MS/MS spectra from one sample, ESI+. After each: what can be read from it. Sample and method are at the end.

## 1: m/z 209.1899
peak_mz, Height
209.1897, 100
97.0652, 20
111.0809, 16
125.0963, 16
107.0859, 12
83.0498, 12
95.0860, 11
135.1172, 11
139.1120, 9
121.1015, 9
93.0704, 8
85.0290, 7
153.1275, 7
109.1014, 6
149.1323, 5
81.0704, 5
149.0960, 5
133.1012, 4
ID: The ion is C14H25O+. RT 10.6 min.
Peaks: 209.1897 precursor; 153.1275 C10H17O+ (C4H8 lost); 149.1323 C11H17+ (C3H8O lost); 139.1120 C9H15O+ (C5H10 lost); 135.1172 C10H15+ (C4H10O lost); 125.0963 C8H13O+ (C6H12 lost); 121.1015 C9H13+ (C5H12O lost); 111.0809 C7H11O+ (C7H14 lost); 109.1014 C8H13+ (C6H12O lost); 107.0859 C8H11+ (C6H14O lost); 97.0652 C6H9O+ (C8H16 lost); 95.0860 C7H11+ (C7H14O lost); 93.0704 C7H9+ (C7H16O lost); 83.0498 C5H7O+ (C9H18 lost); 81.0704 C6H9+ (C8H16O lost)

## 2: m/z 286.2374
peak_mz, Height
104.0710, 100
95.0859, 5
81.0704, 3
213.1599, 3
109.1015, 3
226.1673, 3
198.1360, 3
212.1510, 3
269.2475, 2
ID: The ion is C16H32NO3+. RT 10.7 min.
Peaks: 104.0710 C4H10NO2+ (C12H22O lost); 95.0859 C7H11+ (C9H21NO3 lost)

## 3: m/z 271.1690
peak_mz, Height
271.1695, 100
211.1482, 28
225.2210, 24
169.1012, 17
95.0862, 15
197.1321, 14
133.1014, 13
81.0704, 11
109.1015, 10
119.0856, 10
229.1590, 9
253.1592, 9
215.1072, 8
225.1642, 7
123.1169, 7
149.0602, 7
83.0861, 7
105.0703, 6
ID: The ion is C18H23O2+. RT 10.7 min.
Peaks: 271.1695 precursor; 253.1592 C18H21O+ (H2O lost); 229.1590 C16H21O+ (C2H2O lost); 225.1642 C17H21+ (CH2O2 lost); 215.1072 C14H15O2+ (C4H8 lost); 211.1482 C16H19+ (C2H4O2 lost); 197.1321 C15H17+ (C3H6O2 lost); 169.1012 C13H13+ (C5H10O2 lost); 149.0602 C9H9O2+ (C9H14 lost); 133.1014 C10H13+ (C8H10O2 lost); 123.1169 C9H15+ (C9H8O2 lost); 119.0856 C9H11+ (C9H12O2 lost); 109.1015 C8H13+ (C10H10O2 lost); 105.0703 C8H9+ (C10H14O2 lost); 95.0862 C7H11+ (C11H12O2 lost); 83.0861 C6H11+ (C12H12O2 lost); 81.0704 C6H9+ (C12H14O2 lost)

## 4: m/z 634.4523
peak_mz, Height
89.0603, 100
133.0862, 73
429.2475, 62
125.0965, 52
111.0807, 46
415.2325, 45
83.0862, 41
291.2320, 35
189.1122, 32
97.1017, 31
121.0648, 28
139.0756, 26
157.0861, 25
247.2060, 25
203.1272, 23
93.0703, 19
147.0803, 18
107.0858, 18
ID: Nonoxynol-9, CCCCCCCCCc1ccc(OCCOCCOCCOCCOCCOCCOCCOCCOCCO)cc1 or a close isomer (C33H60O10, [M+NH4]+). RT 10.6 min.
Peaks: 291.2320 C19H31O2+; 247.2060 C17H27O+; 203.1272 C10H19O4+; 189.1122 C9H17O4+; 157.0861 C8H13O3+; 147.0803 C10H11O+; 139.0756 C8H11O2+; 133.0862 C6H13O3+; 125.0965 C8H13O+; 121.0648 C8H9O+; 111.0807 C7H11O+; 107.0858 C8H11+; 97.1017 C7H13+; 93.0703 C7H9+; 89.0603 C4H9O2+; 83.0862 C6H11+

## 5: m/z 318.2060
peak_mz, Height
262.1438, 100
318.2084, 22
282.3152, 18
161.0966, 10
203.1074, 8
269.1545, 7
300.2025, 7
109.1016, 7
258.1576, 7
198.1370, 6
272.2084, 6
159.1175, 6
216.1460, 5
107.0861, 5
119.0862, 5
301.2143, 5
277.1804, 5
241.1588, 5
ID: The ion is C19H28NO3+. RT 10.4 min.
Peaks: 318.2084 precursor; 277.1804 C17H25O3+ (C2H3N lost); 269.1545 C18H21O2+ (CH7NO lost); 262.1438 C15H20NO3+ (C4H8 lost); 241.1588 C17H21O+ (C2H7NO2 lost); 203.1074 C13H15O2+ (C6H13NO lost); 161.0966 C11H13O+ (C8H15NO2 lost); 159.1175 C12H15+ (C7H13NO3 lost); 119.0862 C9H11+ (C10H17NO3 lost); 109.1016 C8H13+; 107.0861 C8H11+

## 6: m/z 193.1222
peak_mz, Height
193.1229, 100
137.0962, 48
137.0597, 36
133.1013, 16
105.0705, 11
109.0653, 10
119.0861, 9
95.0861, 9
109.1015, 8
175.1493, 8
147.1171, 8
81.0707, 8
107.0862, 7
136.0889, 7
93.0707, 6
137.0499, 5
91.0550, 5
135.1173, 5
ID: The ion is C12H17O2+. RT 10.5 min.
Peaks: 193.1229 precursor; 147.1171 C11H15+ (CH2O2 lost); 137.0962 C9H13O+ (C3H4O lost); 137.0597 C8H9O2+ (C4H8 lost); 136.0889 C9H12O+•; 135.1173 C10H15+ (C2H2O2 lost); 133.1013 C10H13+ (C2H4O2 lost); 119.0861 C9H11+ (C3H6O2 lost); 109.1015 C8H13+ (C4H4O2 lost); 109.0653 C7H9O+ (C5H8O lost); 107.0862 C8H11+ (C4H6O2 lost); 105.0705 C8H9+ (C4H8O2 lost); 95.0861 C7H11+ (C5H6O2 lost); 93.0707 C7H9+ (C5H8O2 lost); 91.0550 C7H7+ (C5H10O2 lost); 81.0707 C6H9+ (C6H8O2 lost)

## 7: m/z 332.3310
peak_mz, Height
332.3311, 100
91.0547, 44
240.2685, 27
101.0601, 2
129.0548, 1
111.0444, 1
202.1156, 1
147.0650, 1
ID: Benzyl-dimethyl-tetradecylammonium, CCCCCCCCCCCCCC[N+](C)(C)Cc1ccccc1 or a close isomer (C23H42N, [M]+). RT 10.4 min.
Peaks: 332.3311 precursor; 240.2685 C16H34N+ (C7H8 lost); 91.0547 C7H7+
Possible structures for C23H42N [M]+ (probability): Benzyl-dimethyl-tetradecylammonium, CCCCCCCCCCCCCC[N+](C)(C)Cc1ccccc1: 0.96; other: 0.04

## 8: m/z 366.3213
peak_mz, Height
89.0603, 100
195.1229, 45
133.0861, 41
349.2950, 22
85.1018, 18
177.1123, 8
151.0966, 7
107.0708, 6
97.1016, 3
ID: Likely formula C19H40O5 ([M+NH4]+, ion C19H44NO5+). RT 10.6 min.
Peaks: 349.2950 C19H41O5+ (NH3 lost); 195.1229 C8H19O5+ (C11H25N lost); 151.0966 C6H15O4+; 107.0708 C4H11O3+; 85.1018 C6H13+
Possible structures for C19H40O5 [M+NH4]+ (probability): 2-[2-[2-(2-undecoxyethoxy)ethoxy]ethoxy]ethanol, CCCCCCCCCCCOCCOCCOCCOCCO: 0.49; other: 0.51

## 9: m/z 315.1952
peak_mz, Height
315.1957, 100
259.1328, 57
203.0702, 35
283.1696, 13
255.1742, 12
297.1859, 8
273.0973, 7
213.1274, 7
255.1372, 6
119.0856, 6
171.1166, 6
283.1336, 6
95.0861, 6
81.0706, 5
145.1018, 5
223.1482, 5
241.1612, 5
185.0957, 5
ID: The ion is C20H27O3+. RT 10.5 min.
Peaks: 315.1957 precursor; 297.1859 C20H25O2+ (H2O lost); 283.1696 C19H23O2+ (CH4O lost); 259.1328 C16H19O3+ (C4H8 lost); 255.1742 C18H23O+ (C2H4O2 lost); 223.1482 C17H19+ (C3H8O3 lost); 213.1274 C15H17O+ (C5H10O2 lost); 203.0702 C12H11O3+ (C8H16 lost); 185.0957 C13H13O+ (C7H14O2 lost); 171.1166 C13H15+ (C7H12O3 lost); 145.1018 C11H13+ (C9H14O3 lost); 119.0856 C9H11+ (C11H16O3 lost); 95.0861 C7H11+; 81.0706 C6H9+

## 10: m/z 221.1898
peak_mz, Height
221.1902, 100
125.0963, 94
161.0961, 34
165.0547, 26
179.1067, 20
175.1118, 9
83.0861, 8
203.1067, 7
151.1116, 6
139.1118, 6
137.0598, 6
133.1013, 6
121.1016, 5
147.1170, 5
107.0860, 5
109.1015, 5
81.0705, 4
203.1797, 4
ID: Likely formula C15H24O ([M+H]+, ion C15H25O+). RT 10.6 min.
Peaks: 221.1902 precursor; 203.1797 C15H23+ (H2O lost); 151.1116 C10H15O+ (C5H10 lost); 147.1170 C11H15+ (C4H10O lost); 139.1118 C9H15O+ (C6H10 lost); 133.1013 C10H13+ (C5H12O lost); 125.0963 C8H13O+ (C7H12 lost); 121.1016 C9H13+ (C6H12O lost); 109.1015 C8H13+ (C7H12O lost); 107.0860 C8H11+ (C7H14O lost); 83.0861 C6H11+ (C9H14O lost); 81.0705 C6H9+ (C9H16O lost)

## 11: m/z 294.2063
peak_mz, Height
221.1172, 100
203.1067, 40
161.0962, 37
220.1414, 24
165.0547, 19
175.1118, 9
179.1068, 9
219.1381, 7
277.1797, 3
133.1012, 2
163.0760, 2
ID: The ion is C17H28NO3+. RT 10.4 min.
Peaks: 221.1172 C13H17O3+ (C4H11N lost); 219.1381 C14H19O2+ (C3H9NO lost); 179.1068 C11H15O2+ (C6H13NO lost); 175.1118 C12H15O+ (C5H13NO2 lost); 165.0547 C9H9O3+ (C8H19N lost); 161.0962 C11H13O+ (C6H15NO2 lost)

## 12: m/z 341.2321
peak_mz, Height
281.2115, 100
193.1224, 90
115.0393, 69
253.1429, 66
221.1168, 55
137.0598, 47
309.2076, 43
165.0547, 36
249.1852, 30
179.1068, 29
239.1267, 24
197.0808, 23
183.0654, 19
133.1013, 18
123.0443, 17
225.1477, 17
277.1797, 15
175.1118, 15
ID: Likely formula C19H32O5 ([M+H]+, ion C19H33O5+). RT 10.6 min.
Peaks: 309.2076 C18H29O4+ (CH4O lost); 281.2115 C17H29O3+ (C2H4O2 lost); 277.1797 C17H25O3+ (C2H8O2 lost); 249.1852 C16H25O2+ (C3H8O3 lost); 197.0808 C10H13O4+ (C9H20O lost); 193.1224 C12H17O2+ (C7H16O3 lost); 183.0654 C9H11O4+ (C10H22O lost); 179.1068 C11H15O2+ (C8H18O3 lost); 175.1118 C12H15O+ (C7H18O4 lost); 165.0547 C9H9O3+ (C10H24O2 lost); 137.0598 C8H9O2+; 133.1013 C10H13+; 123.0443 C7H7O2+; 115.0393 C5H7O3+

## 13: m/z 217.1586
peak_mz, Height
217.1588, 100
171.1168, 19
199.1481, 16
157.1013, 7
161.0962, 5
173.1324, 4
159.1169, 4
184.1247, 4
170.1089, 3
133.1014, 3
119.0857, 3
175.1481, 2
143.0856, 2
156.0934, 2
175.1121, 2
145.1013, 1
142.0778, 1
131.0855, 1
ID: The ion is C15H21O+. RT 10.6 min.
Peaks: 217.1588 precursor; 199.1481 C15H19+ (H2O lost); 184.1247 C14H16+•; 175.1481 C13H19+ (C2H2O lost); 175.1121 C12H15O+ (C3H6 lost); 173.1324 C13H17+ (C2H4O lost); 171.1168 C13H15+ (C2H6O lost); 170.1089 C13H14+•; 161.0962 C11H13O+ (C4H8 lost); 159.1169 C12H15+ (C3H6O lost); 157.1013 C12H13+ (C3H8O lost); 145.1013 C11H13+ (C4H8O lost); 143.0856 C11H11+ (C4H10O lost); 133.1014 C10H13+ (C5H8O lost); 119.0857 C9H11+ (C6H10O lost)

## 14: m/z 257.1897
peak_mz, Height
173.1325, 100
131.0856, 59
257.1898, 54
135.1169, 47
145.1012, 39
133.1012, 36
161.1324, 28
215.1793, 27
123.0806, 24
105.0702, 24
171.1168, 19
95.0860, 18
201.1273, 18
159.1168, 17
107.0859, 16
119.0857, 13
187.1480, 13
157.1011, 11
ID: The ion is C18H25O+. RT 10.7 min.
Peaks: 257.1898 precursor; 215.1793 C16H23+ (C2H2O lost); 201.1273 C14H17O+ (C4H8 lost); 187.1480 C14H19+ (C4H6O lost); 173.1325 C13H17+ (C5H8O lost); 171.1168 C13H15+ (C5H10O lost); 161.1324 C12H17+ (C6H8O lost); 159.1168 C12H15+ (C6H10O lost); 157.1011 C12H13+ (C6H12O lost); 145.1012 C11H13+ (C7H12O lost); 135.1169 C10H15+ (C8H10O lost); 133.1012 C10H13+ (C8H12O lost); 131.0856 C10H11+ (C8H14O lost); 123.0806 C8H11O+ (C10H14 lost); 119.0857 C9H11+ (C9H14O lost); 107.0859 C8H11+ (C10H14O lost); 105.0702 C8H9+ (C10H16O lost); 95.0860 C7H11+ (C11H14O lost)

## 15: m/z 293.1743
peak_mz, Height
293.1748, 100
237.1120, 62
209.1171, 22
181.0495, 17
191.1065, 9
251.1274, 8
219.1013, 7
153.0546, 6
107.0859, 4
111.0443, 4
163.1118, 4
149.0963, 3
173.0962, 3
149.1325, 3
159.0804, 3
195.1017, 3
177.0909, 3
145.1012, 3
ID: Likely formula C17H24O4 ([M+H]+, ion C17H25O4+). RT 10.4 min.
Peaks: 293.1748 precursor; 251.1274 C14H19O4+ (C3H6 lost); 237.1120 C13H17O4+ (C4H8 lost); 219.1013 C13H15O3+ (C4H10O lost); 209.1171 C12H17O3+ (C5H8O lost); 195.1017 C11H15O3+ (C6H10O lost); 191.1065 C12H15O2+ (C5H10O2 lost); 181.0495 C9H9O4+ (C8H16 lost); 177.0909 C11H13O2+ (C6H12O2 lost); 173.0962 C12H13O+ (C5H12O3 lost); 163.1118 C11H15O+ (C6H10O3 lost); 159.0804 C11H11O+ (C6H14O3 lost); 153.0546 C8H9O3+ (C9H16O lost); 149.1325 C11H17+ (C6H8O4 lost); 149.0963 C10H13O+ (C7H12O3 lost); 145.1012 C11H13+ (C6H12O4 lost); 111.0443 C6H7O2+ (C11H18O2 lost); 107.0859 C8H11+ (C9H14O4 lost)

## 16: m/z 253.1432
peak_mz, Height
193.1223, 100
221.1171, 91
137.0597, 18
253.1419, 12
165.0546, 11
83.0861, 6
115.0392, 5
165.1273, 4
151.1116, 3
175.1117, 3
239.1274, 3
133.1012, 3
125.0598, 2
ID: The ion is C14H21O4+. Possibly an in-source product of scan 12. RT 10.5 min.
Peaks: 253.1419 precursor; 221.1171 C13H17O3+ (CH4O lost); 193.1223 C12H17O2+ (C2H4O2 lost); 165.0546 C9H9O3+ (C5H12O lost); 137.0597 C8H9O2+ (C6H12O2 lost); 115.0392 C5H7O3+ (C9H14O lost); 83.0861 C6H11+ (C8H10O4 lost)

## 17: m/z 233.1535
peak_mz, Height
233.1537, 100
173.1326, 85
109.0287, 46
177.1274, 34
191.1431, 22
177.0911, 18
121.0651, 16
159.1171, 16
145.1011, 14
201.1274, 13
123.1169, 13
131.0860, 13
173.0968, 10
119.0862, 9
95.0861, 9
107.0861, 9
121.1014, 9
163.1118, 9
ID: The ion is C15H21O2+. RT 10.5 min.
Peaks: 233.1537 precursor; 201.1274 C14H17O+ (CH4O lost); 191.1431 C13H19O+ (C2H2O lost); 177.1274 C12H17O+ (C3H4O lost); 177.0911 C11H13O2+ (C4H8 lost); 173.1326 C13H17+ (C2H4O2 lost); 173.0968 C12H13O+ (C3H8O lost); 163.1118 C11H15O+ (C4H6O lost); 159.1171 C12H15+ (C3H6O2 lost); 145.1011 C11H13+ (C4H8O2 lost); 131.0860 C10H11+ (C5H10O2 lost); 123.1169 C9H15+ (C6H6O2 lost); 121.1014 C9H13+ (C6H8O2 lost); 121.0651 C8H9O+ (C7H12O lost); 119.0862 C9H11+ (C6H10O2 lost); 109.0287 C6H5O2+ (C9H16 lost); 107.0861 C8H11+ (C7H10O2 lost); 95.0861 C7H11+ (C8H10O2 lost)

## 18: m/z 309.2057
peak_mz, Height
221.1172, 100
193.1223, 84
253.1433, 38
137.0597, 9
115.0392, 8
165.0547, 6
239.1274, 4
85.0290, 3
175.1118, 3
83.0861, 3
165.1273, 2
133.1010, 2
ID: Likely formula C18H28O4 ([M+H]+, ion C18H29O4+). RT 10.5 min.
Peaks: 253.1433 C14H21O4+ (C4H8 lost); 221.1172 C13H17O3+ (C5H12O lost); 193.1223 C12H17O2+ (C6H12O2 lost); 165.0547 C9H9O3+ (C9H20O lost); 137.0597 C8H9O2+ (C10H20O2 lost); 115.0392 C5H7O3+ (C13H22O lost)

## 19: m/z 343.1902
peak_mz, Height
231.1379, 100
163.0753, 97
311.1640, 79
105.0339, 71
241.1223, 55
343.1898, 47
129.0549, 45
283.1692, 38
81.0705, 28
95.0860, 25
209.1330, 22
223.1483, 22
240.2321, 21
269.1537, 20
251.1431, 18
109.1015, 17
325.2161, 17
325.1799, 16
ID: The ion is C21H27O4+. RT 10.5 min.
Peaks: 343.1898 precursor; 325.1799 C21H25O3+ (H2O lost); 311.1640 C20H23O3+ (CH4O lost); 283.1692 C19H23O2+ (C2H4O2 lost); 269.1537 C18H21O2+ (C3H6O2 lost); 251.1431 C18H19O+ (C3H8O3 lost); 241.1223 C16H17O2+ (C5H10O2 lost); 231.1379 C15H19O2+ (C6H8O2 lost); 223.1483 C17H19+ (C4H8O4 lost); 209.1330 C16H17+ (C5H10O4 lost); 163.0753 C10H11O2+ (C11H16O2 lost); 129.0549 C6H9O3+; 109.1015 C8H13+; 105.0339 C7H5O+; 95.0860 C7H11+; 81.0705 C6H9+

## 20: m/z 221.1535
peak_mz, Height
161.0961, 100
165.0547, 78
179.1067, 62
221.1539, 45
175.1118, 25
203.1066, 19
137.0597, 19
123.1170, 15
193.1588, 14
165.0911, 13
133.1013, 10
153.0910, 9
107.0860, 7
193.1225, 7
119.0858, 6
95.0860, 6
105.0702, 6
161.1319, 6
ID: The ion is C14H21O2+. RT 10.5 min.
Peaks: 221.1539 precursor; 193.1588 C13H21O+ (CO lost); 193.1225 C12H17O2+ (C2H4 lost); 179.1067 C11H15O2+ (C3H6 lost); 175.1118 C12H15O+ (C2H6O lost); 165.0911 C10H13O2+ (C4H8 lost); 161.1319 C12H17+ (C2H4O2 lost); 161.0961 C11H13O+ (C3H8O lost); 153.0910 C9H13O2+ (C5H8 lost); 137.0597 C8H9O2+ (C6H12 lost); 133.1013 C10H13+ (C4H8O2 lost); 123.1170 C9H15+ (C5H6O2 lost); 119.0858 C9H11+ (C5H10O2 lost); 107.0860 C8H11+ (C6H10O2 lost); 105.0702 C8H9+ (C6H12O2 lost); 95.0860 C7H11+ (C7H10O2 lost)

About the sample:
Source given for the study: environmental samples
MS platform: Q Exactive
Preparation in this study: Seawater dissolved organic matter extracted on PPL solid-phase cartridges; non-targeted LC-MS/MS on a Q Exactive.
Extract: PPL solid-phase extraction
Material: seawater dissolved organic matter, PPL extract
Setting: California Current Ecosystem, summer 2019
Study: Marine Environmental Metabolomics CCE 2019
